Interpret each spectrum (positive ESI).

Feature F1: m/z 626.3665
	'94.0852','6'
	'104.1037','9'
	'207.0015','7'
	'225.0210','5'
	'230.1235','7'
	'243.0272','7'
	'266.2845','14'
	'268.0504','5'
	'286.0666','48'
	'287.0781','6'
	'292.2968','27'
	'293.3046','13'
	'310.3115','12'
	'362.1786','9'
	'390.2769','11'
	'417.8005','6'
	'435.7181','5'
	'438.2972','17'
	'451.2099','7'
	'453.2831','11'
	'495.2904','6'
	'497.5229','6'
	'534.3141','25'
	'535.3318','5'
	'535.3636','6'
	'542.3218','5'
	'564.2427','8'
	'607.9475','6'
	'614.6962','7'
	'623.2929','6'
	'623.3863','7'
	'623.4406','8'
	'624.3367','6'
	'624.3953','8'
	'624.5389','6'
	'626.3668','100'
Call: No confident match or formula. RT 473 s.

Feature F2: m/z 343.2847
	'81.0663','16'
	'83.0836','8'
	'95.0832','13'
	'107.0825','5'
	'109.0995','13'
	'119.0838','5'
	'121.0995','16'
	'123.1133','16'
	'131.0859','7'
	'133.1006','5' C10H13+
	'135.1167','4' C10H15+
	'137.1328','12'
	'139.1112','8' C9H15O+
	'147.1156','5' C11H15+
	'149.1347','7'
	'151.1093','5'
	'155.1056','5' C9H15O2+
	'159.1132','5'
	'161.1301','6'
	'165.1259','5' C11H17O+
	'173.1155','7' C9H17O3+
	'179.1434','6'
	'185.1524','5' C11H21O2+
	'201.1485','9' C11H21O3+
	'223.1666','5'
	'243.2100','7' C18H27+
	'261.2199','25' C18H29O+ (C2H10O3 lost)
	'262.2264','10'
	'279.2316','100' C18H31O2+ (C2H8O2 lost)
	'280.2375','16'
	'297.2416','19' C18H33O3+ (C2H6O lost)
	'298.2459','6'
	'307.2652','8'
	'325.2763','17'
	'326.2739','5'
	'343.2834','14' C20H39O4+ (precursor)
Call: Composition C20H39O4+; not identified further. This ion alone may not settle the call. Estimated probability 0.92. RT 477 s.

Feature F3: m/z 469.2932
	'83.0829','3'
	'85.0987','2'
	'97.0986','2'
	'98.9823','18'
	'111.1155','3'
	'155.0093','100' C3H8O5P+
	'173.0206','36' C3H10O6P+
	'221.2277','4'
	'229.0470','73' C6H14O7P+
	'230.0502','4'
	'297.2778','10' C19H37O2+
	'395.2569','16'
	'396.2593','3'
	'469.2925','83' C22H46O8P+ (precursor)
Call: [M+H]+ of LPG O-16:1, C22H45O8P. Estimated probability 0.94. RT 492 s.

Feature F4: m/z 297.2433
	'81.0694','29' C6H9+
	'85.0987','6'
	'99.0791','19' C6H11O+
	'105.0707','6'
	'109.1037','8'
	'118.9193','8'
	'119.0825','12'
	'121.0972','7'
	'125.0937','7'
	'133.1050','6'
	'143.0062','8'
	'147.1171','20' C11H15+
	'152.1521','7'
	'161.0217','9'
	'163.1156','7'
	'165.1234','17'
	'173.1313','11'
	'178.0256','6'
	'183.1366','8' C11H19O2+
	'193.1001','8'
	'194.1102','7'
	'210.9697','13'
	'226.0771','7'
	'228.9761','16'
	'229.1463','8'
	'246.9818','7'
	'251.2346','15' C17H31O+ (CH2O2 lost)
	'261.2245','14'
	'263.1246','6'
	'264.1326','6'
	'266.1447','6'
	'275.1810','7'
	'279.1516','6'
	'279.2310','100' C18H31O2+ (H2O lost)
	'280.2417','15'
	'286.6898','15'
Call: Composition C18H33O3+; not identified further. Estimated probability 0.99. RT 503 s.

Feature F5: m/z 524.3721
	'86.0954','3'
	'88.0362','3'
	'97.0993','3'
	'106.0486','5' C3H8NO3+
	'124.9976','6'
	'128.1029','3'
	'131.0657','3'
	'173.0215','4'
	'184.0727','100' C5H15NO4P+
	'185.0730','7'
	'186.0789','2'
	'207.0011','2'
	'236.2048','2'
	'339.2894','6'
	'341.3040','19' C21H41O3+
	'342.3108','12'
	'354.3041','2'
	'355.3043','3'
	'421.3222','2'
	'428.2176','2'
	'481.3584','7'
	'502.8527','2'
	'508.3031','2'
	'521.2629','2'
	'522.3519','2'
	'524.3685','45' C26H55NO7P+ (precursor)
Call: Composition C26H55NO7P+; not identified further. Estimated probability 1.00. RT 503 s.

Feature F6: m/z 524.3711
	'86.0939','2'
	'88.0360','1'
	'104.1053','15'
	'106.0468','2'
	'124.9983','3' C2H6O4P+
	'184.0727','48' C5H15NO4P+
	'185.0759','2'
	'258.1107','1'
	'341.3053','9' C24H39N+•
	'342.3076','2'
	'421.2647','1'
	'506.3628','4'
	'508.3016','2'
	'521.2866','1'
	'524.3714','100' C26H55NO7P+ (precursor)
Call: LPC 18:0, C26H54NO7P, [M+H]+; lysophosphatidylcholine by its class-specific fragments. RT 509 s.

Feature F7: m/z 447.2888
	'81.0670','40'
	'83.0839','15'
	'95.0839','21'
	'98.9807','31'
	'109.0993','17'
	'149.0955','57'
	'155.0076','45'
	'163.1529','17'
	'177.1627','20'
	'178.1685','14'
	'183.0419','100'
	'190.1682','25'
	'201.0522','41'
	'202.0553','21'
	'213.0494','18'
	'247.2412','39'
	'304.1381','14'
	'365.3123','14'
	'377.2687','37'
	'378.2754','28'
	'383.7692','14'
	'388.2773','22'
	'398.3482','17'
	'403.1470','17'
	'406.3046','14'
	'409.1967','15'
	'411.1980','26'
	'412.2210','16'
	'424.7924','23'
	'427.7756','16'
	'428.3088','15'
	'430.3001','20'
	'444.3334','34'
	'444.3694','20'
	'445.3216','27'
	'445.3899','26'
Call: Unknown. RT 551 s.

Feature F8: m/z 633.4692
	'319.2219','12' C18H32NaO3+
	'337.2355','89' C20H33O4+
	'338.2396','15'
	'592.3666','2'
	'630.4023','2'
	'630.4759','2'
	'631.3814','2'
	'633.4684','100' C36H66NaO7+ (precursor)
Call: Composition C36H66NaO7+; not identified further. Estimated probability 0.90. RT 566 s.

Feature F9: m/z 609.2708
	'223.1056','3'
	'269.0149','3'
	'277.2267','3'
	'355.2257','3' C23H31O3+
	'404.1989','3' C29H26NO+
	'405.2107','4' C20H29N4O5+
	'421.2367','5'
	'422.1912','3' C23H26N4O4+•
	'448.2252','3' C31H30NO2+
	'453.1753','3' C23H25N4O6+
	'459.2124','4'
	'461.1967','6'
	'475.2086','6'
	'476.2185','4' C32H30NO3+
	'476.2605','4'
	'477.2350','4' C28H33N2O5+
	'485.2351','6'
	'487.2082','4' C30H31O6+
	'489.2301','4'
	'494.2762','3' C32H36N3O2+
	'503.2432','5'
	'505.2489','4'
	'521.2195','3'
	'531.2313','6' C30H33N3O6+•
	'532.2365','6'
	'550.2603','10'
	'559.2319','8' C34H31N4O4+ (CH6O2 lost)
	'577.2440','5' C34H33N4O5+ (CH4O lost)
	'581.2937','3'
	'591.2571','21' C35H35N4O5+ (H2O lost)
	'592.2565','10'
	'606.4518','3'
	'607.3810','4'
	'607.4424','3'
	'607.7035','3'
	'609.2684','100' C35H37N4O6+ (precursor)
Call: Composition C35H37N4O6+; not identified further. Likely class: Tetrapyrroles and derivatives. Estimated probability 0.93. RT 599 s.

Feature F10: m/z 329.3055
	'93.0699','3'
	'95.0851','5' C7H11+
	'97.0978','10'
	'101.0566','3'
	'107.0825','4'
	'109.0977','4'
	'111.1166','4'
	'121.0991','12'
	'123.1113','4'
	'135.1155','5' C10H15+
	'149.1324','7' C11H17+
	'154.1322','4'
	'163.1472','3'
	'167.1384','2'
	'177.1625','2'
	'247.2411','17' C18H31+ (C2H10O3 lost)
	'248.2463','6'
	'265.2521','25' C18H33O+ (C2H8O2 lost)
	'266.2574','9'
	'290.6929','2'
	'311.2942','100' C20H39O2+ (H2O lost)
	'312.2947','13'
	'313.3035','4'
Call: C20H41O3+; most likely C20H40O3 as [M+H]+. No structure assigned. Likely class: Fatty Acyls. Estimated probability 0.98. RT 625 s.
Ranked candidates for C20H40O3 [M+H]+: 0.09 ethyl 12-hydroxyoctadecanoate, CCCCCCC(O)CCCCCCCCCCC(=O)OCC; 0.07 ethyl 10-hydroxyoctadecanoate, CCCCCCCCC(O)CCCCCCCCC(=O)OCC; 0.06 ethyl 9-hydroxyoctadecanoate, CCCCCCCCCC(O)CCCCCCCC(=O)OCC; 0.78 other

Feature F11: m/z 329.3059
	'83.0815','2'
	'95.0828','5'
	'97.0642','3'
	'97.0987','5'
	'109.0998','4'
	'111.0797','3'
	'111.1142','3'
	'121.1007','7' C9H13+
	'125.1304','2'
	'135.1160','7' C10H15+
	'143.1055','2'
	'149.1319','3'
	'177.1649','2'
	'191.1781','3'
	'247.2424','15'
	'248.2473','2'
	'265.2522','29' C18H33O+ (C2H8O2 lost)
	'266.2561','5'
	'311.2939','100' C20H39O2+ (H2O lost)
	'312.2971','25'
	'313.3034','3'
Call: C20H41O3+; most likely C20H40O3 as [M+H]+. No structure assigned. Likely class: Fatty Acyls. Estimated probability 0.99. RT 628 s.
Ranked candidates for C20H40O3 [M+H]+: 0.09 ethyl 12-hydroxyoctadecanoate, CCCCCCC(O)CCCCCCCCCCC(=O)OCC; 0.07 ethyl 10-hydroxyoctadecanoate, CCCCCCCCC(O)CCCCCCCCC(=O)OCC; 0.06 ethyl 9-hydroxyoctadecanoate, CCCCCCCCCC(O)CCCCCCCC(=O)OCC; 0.78 other

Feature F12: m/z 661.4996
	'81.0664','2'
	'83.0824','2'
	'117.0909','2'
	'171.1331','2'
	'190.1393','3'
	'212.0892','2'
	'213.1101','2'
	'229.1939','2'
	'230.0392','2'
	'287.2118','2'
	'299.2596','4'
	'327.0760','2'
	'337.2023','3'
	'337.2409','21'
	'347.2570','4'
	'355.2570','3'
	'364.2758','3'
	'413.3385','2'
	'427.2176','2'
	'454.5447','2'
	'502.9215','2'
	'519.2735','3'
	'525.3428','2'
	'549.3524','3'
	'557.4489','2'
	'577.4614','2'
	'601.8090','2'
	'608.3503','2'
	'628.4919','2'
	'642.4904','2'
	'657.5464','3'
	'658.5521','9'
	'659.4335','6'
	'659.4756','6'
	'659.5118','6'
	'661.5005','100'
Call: No confident match or formula. RT 647 s.

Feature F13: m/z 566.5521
	'125.1283','9'
	'131.0675','18'
	'145.1024','8'
	'152.0780','7'
	'177.1282','9'
	'183.0660','8'
	'199.0388','11'
	'211.1477','12'
	'216.1384','7'
	'250.2207','8'
	'253.2227','7'
	'259.2065','8'
	'264.2658','33'
	'270.2809','7'
	'278.9994','7'
	'282.2757','14'
	'283.2782','14'
	'284.2941','12' C18H38NO+
	'296.1875','8'
	'299.2653','9'
	'300.2875','56' C18H38NO2+
	'301.2950','8'
	'310.3016','10'
	'311.3229','8'
	'322.3228','7'
	'330.0966','7'
	'368.2450','9'
	'372.2403','9'
	'548.4875','8'
	'548.5573','18'
	'552.4424','9'
	'563.3336','9'
	'563.4308','11'
	'563.4625','7'
	'564.4843','7'
	'566.5557','100'
Call: Level 3: Cer 18:1;O2/18:0 | C36H71NO3 | [M+H]+. RT 690 s.

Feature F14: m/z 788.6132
	'124.0867','2'
	'124.9985','3'
	'184.0728','100' C5H15NO4P+
	'185.0745','2'
	'785.6512','2'
	'786.6020','5'
	'788.6174','22' C44H87NO8P+ (precursor)
Call: phosphatidylcholine; PC 36:1; C44H86NO8P; [M+H]+. RT 696 s.

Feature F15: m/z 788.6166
	'125.0015','2'
	'184.0730','100' C5H15NO4P+
	'185.0758','5'
	'785.6335','2'
	'786.5880','4'
	'788.6231','29'
Call: Fragments are those of a phosphatidylcholine. Mass fits PC 36:1, C44H86NO8P, as [M+H]+. RT 698 s.

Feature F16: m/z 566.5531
	'81.0690','5' C6H9+
	'83.0849','6' C6H11+
	'95.0818','4'
	'155.0073','6'
	'159.1167','6' C12H15+
	'161.1332','6'
	'182.8665','6'
	'195.1233','4'
	'217.1954','4'
	'231.2158','4'
	'235.0987','5'
	'235.1626','5'
	'236.0888','4'
	'252.2666','10' C17H34N+
	'264.2665','56' C18H34N+
	'265.2718','6'
	'266.2735','6'
	'279.2341','4'
	'282.2775','29' C18H36NO+
	'283.2876','4'
	'292.2971','6' C20H38N+
	'293.1927','5'
	'296.1543','5'
	'300.2926','39'
	'309.2961','5'
	'310.3055','8'
	'333.2833','5'
	'397.1019','6'
	'530.5040','4'
	'530.5394','5'
	'548.4556','5'
	'548.5397','56' C36H70NO2+ (H2O lost)
	'549.5438','21'
	'550.5753','5'
	'563.3870','8'
	'566.5515','100' C36H72NO3+ (precursor)
Call: ceramide; Cer 18:1;O2/18:0; C36H71NO3; [M+H]+. RT 705 s.

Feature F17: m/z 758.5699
	'86.0952','3'
	'101.0691','4'
	'124.9990','4'
	'184.0731','100' C5H15NO4P+
	'185.0777','6'
	'755.5347','2'
	'756.5633','24'
	'758.5705','26' C42H81NO8P+ (precursor)
Call: Fragments are those of a phosphatidylcholine. Mass fits PC 34:2, C42H80NO8P, as [M+H]+. RT 714 s.

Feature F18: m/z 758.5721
	'101.0698','7'
	'124.9991','7' C2H6O4P+
	'184.0727','100' C5H15NO4P+
	'185.0753','7'
	'756.5563','7'
	'758.5707','22' C42H81NO8P+ (precursor)
Call: Lipid: PC 34:2 (C42H80NO8P, [M+H]+). RT 717 s.

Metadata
Species: Mus musculus
Acquired on: maXis
Preparation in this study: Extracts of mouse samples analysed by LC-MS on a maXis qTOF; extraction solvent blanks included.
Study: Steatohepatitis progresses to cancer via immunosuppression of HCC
